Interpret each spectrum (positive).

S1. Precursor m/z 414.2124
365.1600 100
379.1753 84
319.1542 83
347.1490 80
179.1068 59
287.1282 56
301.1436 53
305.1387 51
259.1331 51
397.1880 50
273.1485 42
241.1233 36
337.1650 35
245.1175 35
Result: C20H32NO8+; most likely C20H28O8 as [M+NH4]+. No structure assigned. Retention 457 s.
Assigned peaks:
- 179.1068 C11H15O2+
- 273.1485 C17H21O3+
- 287.1282 C17H19O4+
- 301.1436 C18H21O4+
- 305.1387 C17H21O5+
- 319.1542 C18H23O5+ (loss of C2H9NO3)
- 337.1650 C18H25O6+ (loss of C2H7NO2)
- 347.1490 C19H23O6+ (loss of CH9NO2)
- 365.1600 C19H25O7+ (loss of CH7NO)
- 379.1753 C20H27O7+ (loss of H2O + NH3)

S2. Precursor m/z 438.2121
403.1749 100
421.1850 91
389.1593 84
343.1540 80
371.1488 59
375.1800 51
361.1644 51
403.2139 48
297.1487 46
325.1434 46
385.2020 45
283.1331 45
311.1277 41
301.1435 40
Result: C22H32NO8+; most likely C22H28O8 as [M+NH4]+. No structure assigned. Class: Prenol lipids. Retention 457 s.
Assigned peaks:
- 297.1487 C19H21O3+
- 301.1435 C18H21O4+
- 311.1277 C19H19O4+
- 325.1434 C20H21O4+
- 343.1540 C20H23O5+ (loss of C2H9NO3)
- 361.1644 C20H25O6+ (loss of C2H7NO2)
- 371.1488 C21H23O6+ (loss of CH9NO2)
- 375.1800 C21H27O6+ (loss of CH5NO2)
- 389.1593 C21H25O7+ (loss of CH7NO)
- 403.1749 C22H27O7+ (loss of H2O + NH3)
- 421.1850 C22H29O8+ (loss of NH3)

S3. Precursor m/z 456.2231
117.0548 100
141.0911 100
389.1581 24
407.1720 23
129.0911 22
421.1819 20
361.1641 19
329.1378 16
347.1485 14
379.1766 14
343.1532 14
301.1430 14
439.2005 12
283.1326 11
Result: C22H34NO9+; most likely C22H30O9 as [M+NH4]+. No structure assigned. Retention 458 s.
Assigned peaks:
- 117.0548 C5H9O3+
- 129.0911 C7H13O2+
- 141.0911 C8H13O2+
- 329.1378 C19H21O5+
- 347.1485 C19H23O6+
- 361.1641 C20H25O6+ (loss of C2H9NO3)
- 379.1766 C20H27O7+ (loss of C2H7NO2)

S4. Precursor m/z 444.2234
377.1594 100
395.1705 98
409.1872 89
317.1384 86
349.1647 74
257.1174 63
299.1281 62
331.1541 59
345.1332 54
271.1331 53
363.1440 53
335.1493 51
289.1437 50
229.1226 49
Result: C21H34NO9+; most likely C21H30O9 as [M+NH4]+. No structure assigned. Retention 458 s.
Assigned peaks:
- 229.1226 C15H17O2+
- 299.1281 C18H19O4+
- 317.1384 C18H21O5+
- 331.1541 C19H23O5+
- 335.1493 C18H23O6+
- 345.1332 C19H21O6+ (loss of C2H13NO3)
- 349.1647 C19H25O6+ (loss of C2H9NO3)
- 363.1440 C19H23O7+ (loss of C2H11NO2)
- 377.1594 C20H25O7+ (loss of CH9NO2)
- 395.1705 C20H27O8+ (loss of CH7NO)
- 409.1872 C21H29O8+ (loss of H2O + NH3)

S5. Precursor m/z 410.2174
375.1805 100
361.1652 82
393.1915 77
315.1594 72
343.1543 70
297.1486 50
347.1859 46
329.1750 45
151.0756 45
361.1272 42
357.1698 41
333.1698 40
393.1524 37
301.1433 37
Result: C21H32NO7+; most likely C21H28O7 as [M+NH4]+. No structure assigned. Retention 459 s.
Assigned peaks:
- 151.0756 C9H11O2+
- 297.1486 C19H21O3+
- 301.1433 C18H21O4+
- 315.1594 C19H23O4+ (loss of C2H9NO3)
- 329.1750 C20H25O4+ (loss of CH7NO3)
- 333.1698 C19H25O5+ (loss of C2H7NO2)
- 343.1543 C20H23O5+ (loss of CH9NO2)
- 347.1859 C20H27O5+ (loss of CH5NO2)
- 357.1698 C21H25O5+ (loss of 2 H2O + NH3)
- 361.1652 C20H25O6+ (loss of CH7NO)
- 375.1805 C21H27O6+ (loss of H2O + NH3)
- 393.1915 C21H29O7+ (loss of NH3)

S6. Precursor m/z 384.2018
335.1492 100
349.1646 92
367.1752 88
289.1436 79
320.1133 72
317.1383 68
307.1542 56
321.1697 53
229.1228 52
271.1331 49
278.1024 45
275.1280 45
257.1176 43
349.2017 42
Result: Composition C19H30NO7+; not identified further. Retention 460 s.
Assigned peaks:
- 257.1176 C16H17O3+
- 271.1331 C17H19O3+
- 275.1280 C16H19O4+
- 289.1436 C17H21O4+ (loss of C2H9NO3)
- 307.1542 C17H23O5+ (loss of C2H7NO2)
- 317.1383 C18H21O5+ (loss of CH9NO2)
- 321.1697 C18H25O5+ (loss of CH5NO2)
- 335.1492 C18H23O6+ (loss of CH7NO)
- 349.1646 C19H25O6+ (loss of H2O + NH3)
- 367.1752 C19H27O7+ (loss of NH3)

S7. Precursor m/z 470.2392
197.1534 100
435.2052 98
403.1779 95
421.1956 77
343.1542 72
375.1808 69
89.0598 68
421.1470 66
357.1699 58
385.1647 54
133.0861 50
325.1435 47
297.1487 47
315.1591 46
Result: C23H36NO9+; most likely C23H32O9 as [M+NH4]+. No structure assigned. Retention 460 s.
Assigned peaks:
- 89.0598 C4H9O2+
- 133.0861 C6H13O3+
- 197.1534 C12H21O2+
- 325.1435 C20H21O4+
- 343.1542 C20H23O5+
- 357.1699 C21H25O5+
- 375.1808 C21H27O6+ (loss of C2H9NO3)
- 385.1647 C22H25O6+ (loss of CH11NO3)

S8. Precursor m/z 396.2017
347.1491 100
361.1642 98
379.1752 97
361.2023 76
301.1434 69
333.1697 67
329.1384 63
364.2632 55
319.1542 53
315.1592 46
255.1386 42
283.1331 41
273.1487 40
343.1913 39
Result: C20H30NO7+; most likely C20H26O7 as [M+NH4]+. No structure assigned. Retention 460 s.
Assigned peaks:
- 255.1386 C17H19O2+
- 273.1487 C17H21O3+
- 283.1331 C18H19O3+
- 301.1434 C18H21O4+ (loss of C2H9NO3)
- 315.1592 C19H23O4+ (loss of CH7NO3)
- 319.1542 C18H23O5+ (loss of C2H7NO2)
- 329.1384 C19H21O5+ (loss of CH9NO2)
- 333.1697 C19H25O5+ (loss of CH5NO2)
- 347.1491 C19H23O6+ (loss of CH7NO)
- 361.1642 C20H25O6+ (loss of H2O + NH3)
- 379.1752 C20H27O7+ (loss of NH3)

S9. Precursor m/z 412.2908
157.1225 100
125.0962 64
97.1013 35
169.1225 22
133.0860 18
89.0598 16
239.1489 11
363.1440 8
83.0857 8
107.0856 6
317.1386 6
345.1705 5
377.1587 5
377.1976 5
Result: C19H42NO8+; most likely C19H38O8 as [M+NH4]+. No structure assigned. Class: Fatty Acyls. Retention 460 s.
Assigned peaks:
- 83.0857 C6H11+
- 89.0598 C4H9O2+
- 97.1013 C7H13+
- 107.0856 C8H11+
- 125.0962 C8H13O+
- 133.0860 C6H13O3+
- 157.1225 C9H17O2+
- 169.1225 C10H17O2+
- 239.1489 C10H23O6+

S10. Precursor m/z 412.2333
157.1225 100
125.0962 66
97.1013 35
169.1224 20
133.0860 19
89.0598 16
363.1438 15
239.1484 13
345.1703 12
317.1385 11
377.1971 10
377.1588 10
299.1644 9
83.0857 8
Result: C21H34NO7+; most likely C21H30O7 as [M+NH4]+. No structure assigned. Retention 461 s.
Assigned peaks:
- 83.0857 C6H11+
- 89.0598 C4H9O2+
- 97.1013 C7H13+
- 125.0962 C8H13O+
- 133.0860 C6H13O3+
- 157.1225 C9H17O2+
- 169.1224 C10H17O2+
- 239.1484 C10H23O6+
- 299.1644 C19H23O3+
- 317.1385 C18H21O5+ (loss of C3H13NO2)
- 345.1703 C20H25O5+ (loss of CH9NO2)
- 377.1971 C21H29O6+ (loss of H2O + NH3)

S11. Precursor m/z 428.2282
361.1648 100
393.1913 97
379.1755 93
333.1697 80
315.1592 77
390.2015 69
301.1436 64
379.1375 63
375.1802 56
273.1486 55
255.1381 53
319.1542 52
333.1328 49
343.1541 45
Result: C21H34NO8+; most likely C21H30O8 as [M+NH4]+. No structure assigned. Retention 462 s.
Assigned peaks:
- 301.1436 C18H21O4+
- 315.1592 C19H23O4+
- 319.1542 C18H23O5+
- 333.1328 C18H21O6+ (loss of C3H13NO2)
- 333.1697 C19H25O5+ (loss of C2H9NO3)
- 343.1541 C20H23O5+ (loss of CH11NO3)
- 361.1648 C20H25O6+ (loss of CH9NO2)
- 375.1802 C21H27O6+ (loss of 2 H2O + NH3)
- 379.1755 C20H27O7+ (loss of CH7NO)
- 393.1913 C21H29O7+ (loss of H2O + NH3)

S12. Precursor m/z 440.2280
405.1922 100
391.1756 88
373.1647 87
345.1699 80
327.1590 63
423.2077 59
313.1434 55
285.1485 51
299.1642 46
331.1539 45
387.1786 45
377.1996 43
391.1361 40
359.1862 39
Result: C22H34NO8+; most likely C22H30O8 as [M+NH4]+. No structure assigned. Retention 463 s.
Assigned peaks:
- 299.1642 C19H23O3+
- 313.1434 C19H21O4+
- 327.1590 C20H23O4+
- 331.1539 C19H23O5+
- 345.1699 C20H25O5+ (loss of C2H9NO3)
- 359.1862 C21H27O5+ (loss of CH7NO3)
- 373.1647 C21H25O6+ (loss of CH9NO2)
- 391.1756 C21H27O7+ (loss of CH7NO)
- 405.1922 C22H29O7+ (loss of H2O + NH3)

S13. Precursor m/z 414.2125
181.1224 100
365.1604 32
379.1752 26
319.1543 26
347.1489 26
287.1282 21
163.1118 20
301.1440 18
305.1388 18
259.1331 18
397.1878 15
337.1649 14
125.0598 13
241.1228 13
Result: C20H32NO8+; most likely C20H28O8 as [M+NH4]+. No structure assigned. Retention 463 s.
Assigned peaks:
- 125.0598 C7H9O2+
- 163.1118 C11H15O+
- 181.1224 C11H17O2+
- 287.1282 C17H19O4+
- 301.1440 C18H21O4+
- 305.1388 C17H21O5+
- 319.1543 C18H23O5+ (loss of C2H9NO3)
- 337.1649 C18H25O6+ (loss of C2H7NO2)
- 347.1489 C19H23O6+ (loss of CH9NO2)
- 365.1604 C19H25O7+ (loss of CH7NO)
- 379.1752 C20H27O7+ (loss of H2O + NH3)

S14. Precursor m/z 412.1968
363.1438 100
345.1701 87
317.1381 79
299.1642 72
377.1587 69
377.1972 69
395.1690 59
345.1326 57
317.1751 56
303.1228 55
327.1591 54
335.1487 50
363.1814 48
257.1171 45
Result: C20H30NO8+; most likely C20H26O8 as [M+NH4]+. No structure assigned. Retention 463 s.
Assigned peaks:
- 299.1642 C19H23O3+
- 303.1228 C17H19O5+
- 317.1381 C18H21O5+ (loss of C2H9NO3)
- 317.1751 C19H25O4+ (loss of CH5NO4)
- 335.1487 C18H23O6+ (loss of C2H7NO2)
- 345.1326 C19H21O6+ (loss of CH9NO2)
- 363.1438 C19H23O7+ (loss of CH7NO)

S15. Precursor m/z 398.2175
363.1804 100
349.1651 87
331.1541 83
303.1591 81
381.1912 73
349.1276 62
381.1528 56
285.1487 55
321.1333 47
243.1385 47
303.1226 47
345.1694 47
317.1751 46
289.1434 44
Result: C20H32NO7+; most likely C20H28O7 as [M+NH4]+. No structure assigned. Retention 463 s.
Assigned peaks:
- 285.1487 C18H21O3+
- 289.1434 C17H21O4+
- 303.1226 C17H19O5+ (loss of C3H13NO2)
- 303.1591 C18H23O4+ (loss of C2H9NO3)
- 317.1751 C19H25O4+ (loss of CH7NO3)
- 321.1333 C17H21O6+ (loss of C3H11NO)
- 331.1541 C19H23O5+ (loss of CH9NO2)
- 345.1694 C20H25O5+ (loss of 2 H2O + NH3)
- 349.1651 C19H25O6+ (loss of CH7NO)
- 363.1804 C20H27O6+ (loss of H2O + NH3)
- 381.1912 C20H29O7+ (loss of NH3)

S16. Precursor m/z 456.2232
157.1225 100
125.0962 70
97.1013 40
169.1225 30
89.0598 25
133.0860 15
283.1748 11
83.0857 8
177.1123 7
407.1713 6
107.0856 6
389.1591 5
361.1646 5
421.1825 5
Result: C22H34NO9+; most likely C22H30O9 as [M+NH4]+. No structure assigned. Retention 464 s.
Assigned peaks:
- 83.0857 C6H11+
- 89.0598 C4H9O2+
- 97.1013 C7H13+
- 107.0856 C8H11+
- 125.0962 C8H13O+
- 133.0860 C6H13O3+
- 157.1225 C9H17O2+
- 169.1225 C10H17O2+
- 177.1123 C8H17O4+
- 283.1748 C12H27O7+
- 361.1646 C20H25O6+ (loss of C2H9NO3)
- 389.1591 C21H25O7+ (loss of CH9NO2)
- 407.1713 C21H27O8+ (loss of CH7NO)

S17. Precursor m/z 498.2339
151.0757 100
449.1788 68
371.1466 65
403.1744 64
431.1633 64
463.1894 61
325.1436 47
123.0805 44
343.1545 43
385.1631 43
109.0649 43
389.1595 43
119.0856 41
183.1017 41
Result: C24H36NO10+; most likely C24H32O10 as [M+NH4]+. No structure assigned. Retention 464 s.
Assigned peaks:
- 109.0649 C7H9O+
- 119.0856 C9H11+
- 123.0805 C8H11O+
- 151.0757 C9H11O2+
- 183.1017 C10H15O3+
- 389.1595 C21H25O7+
- 403.1744 C22H27O7+ (loss of C2H9NO3)

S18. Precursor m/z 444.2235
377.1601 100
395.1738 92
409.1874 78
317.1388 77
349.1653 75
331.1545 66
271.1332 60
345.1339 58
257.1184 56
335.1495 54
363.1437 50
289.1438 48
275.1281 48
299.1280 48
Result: C21H34NO9+; most likely C21H30O9 as [M+NH4]+. No structure assigned. Retention 465 s.
Assigned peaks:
- 299.1280 C18H19O4+
- 317.1388 C18H21O5+
- 331.1545 C19H23O5+
- 335.1495 C18H23O6+
- 345.1339 C19H21O6+ (loss of C2H13NO3)
- 349.1653 C19H25O6+ (loss of C2H9NO3)
- 363.1437 C19H23O7+ (loss of C2H11NO2)
- 377.1601 C20H25O7+ (loss of CH9NO2)
- 409.1874 C21H29O8+ (loss of H2O + NH3)

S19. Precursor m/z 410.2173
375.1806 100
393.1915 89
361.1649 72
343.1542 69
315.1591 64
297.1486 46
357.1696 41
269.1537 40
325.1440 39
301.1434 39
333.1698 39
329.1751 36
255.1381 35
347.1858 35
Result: C21H32NO7+; most likely C21H28O7 as [M+NH4]+. No structure assigned. Retention 465 s.
Assigned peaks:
- 269.1537 C18H21O2+
- 297.1486 C19H21O3+
- 301.1434 C18H21O4+
- 315.1591 C19H23O4+ (loss of C2H9NO3)
- 325.1440 C20H21O4+ (loss of CH11NO3)
- 329.1751 C20H25O4+ (loss of CH7NO3)
- 333.1698 C19H25O5+ (loss of C2H7NO2)
- 343.1542 C20H23O5+ (loss of CH9NO2)
- 347.1858 C20H27O5+ (loss of CH5NO2)
- 357.1696 C21H25O5+ (loss of 2 H2O + NH3)
- 361.1649 C20H25O6+ (loss of CH7NO)
- 375.1806 C21H27O6+ (loss of H2O + NH3)
- 393.1915 C21H29O7+ (loss of NH3)

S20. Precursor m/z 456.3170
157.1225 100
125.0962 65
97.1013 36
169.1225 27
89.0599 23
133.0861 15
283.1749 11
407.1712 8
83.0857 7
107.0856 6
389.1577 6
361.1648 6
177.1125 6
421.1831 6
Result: C21H46NO9+; most likely C21H42O9 as [M+NH4]+. No structure assigned. Class: Fatty Acyls. Retention 465 s.
Assigned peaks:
- 83.0857 C6H11+
- 89.0599 C4H9O2+
- 97.1013 C7H13+
- 107.0856 C8H11+
- 125.0962 C8H13O+
- 133.0861 C6H13O3+
- 157.1225 C9H17O2+
- 169.1225 C10H17O2+
- 177.1125 C8H17O4+
- 283.1749 C12H27O7+

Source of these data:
Source given for the study: Ocean Environmental Samples
Instrument: Q Exactive
Sample metadata: method: Q Exactive
Study: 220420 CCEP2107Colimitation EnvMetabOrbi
Tags: Ocean
Repository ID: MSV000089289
